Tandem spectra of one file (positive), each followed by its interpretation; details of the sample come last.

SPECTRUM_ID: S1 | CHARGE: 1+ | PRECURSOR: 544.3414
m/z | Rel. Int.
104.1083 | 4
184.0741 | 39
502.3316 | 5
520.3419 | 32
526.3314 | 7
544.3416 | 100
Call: Peaks explained: 526.3314 C28H49NO6P+, 502.3316 C26H49NO6P+, 184.0741 C5H15NO4P+. Level 3: LPC 20:4 | C28H50NO7P | [M+H]+. The chain is known only by its carbons and double bonds. RT 1.5 min.

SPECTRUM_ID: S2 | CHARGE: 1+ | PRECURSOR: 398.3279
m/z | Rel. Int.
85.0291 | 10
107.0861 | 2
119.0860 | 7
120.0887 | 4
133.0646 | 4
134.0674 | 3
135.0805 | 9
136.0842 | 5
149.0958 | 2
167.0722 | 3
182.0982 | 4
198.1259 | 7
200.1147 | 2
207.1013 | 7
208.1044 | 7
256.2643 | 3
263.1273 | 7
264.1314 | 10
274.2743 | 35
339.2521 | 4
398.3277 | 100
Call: Fragments: 274.2743 C16H36NO2+, 135.0805 C9H11O+, 119.0860 C9H11+, 85.0291 C4H5O2+. Composition C23H44NO4+; not identified further. Likely class: Fatty Acyls. RT 1.1 min.

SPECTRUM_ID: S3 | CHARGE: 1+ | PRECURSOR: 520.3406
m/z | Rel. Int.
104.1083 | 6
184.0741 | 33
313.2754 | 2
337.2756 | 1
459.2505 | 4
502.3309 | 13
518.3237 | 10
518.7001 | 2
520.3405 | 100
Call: lysophosphatidylcholine; LPC 18:2; C26H50NO7P; [M+H]+. The chain is known only by its carbons and double bonds. Co-elutes with S1, which gives this ion as a fragment: possibly formed in the source. RT 1.5 min.

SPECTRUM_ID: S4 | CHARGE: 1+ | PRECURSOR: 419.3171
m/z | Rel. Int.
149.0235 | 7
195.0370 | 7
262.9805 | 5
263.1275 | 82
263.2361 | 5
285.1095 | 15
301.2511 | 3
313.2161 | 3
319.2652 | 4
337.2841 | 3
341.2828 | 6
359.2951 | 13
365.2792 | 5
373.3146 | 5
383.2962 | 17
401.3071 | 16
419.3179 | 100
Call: Composition C26H43O4+; not identified further. RT 1.0 min.

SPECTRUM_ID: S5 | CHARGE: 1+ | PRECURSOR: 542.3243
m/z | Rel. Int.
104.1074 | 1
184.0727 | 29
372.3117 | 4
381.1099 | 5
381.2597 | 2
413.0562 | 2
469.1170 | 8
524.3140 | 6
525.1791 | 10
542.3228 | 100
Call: lysophosphatidylcholine; LPC 20:5; C28H48NO7P; [M+H]+. RT 1.0 min.

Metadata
Organism or sample type: Mus musculus
Time: 10.4 months of age
Material: plasma
Method: QTOF positive mode
Treatment: Mediterranean diet (maternal)
Data set: Metabolomics Workbench ST000779 - GNPS - Lipidomics pilot project for mice exposure to bisphenol A and high fat diets
Accession: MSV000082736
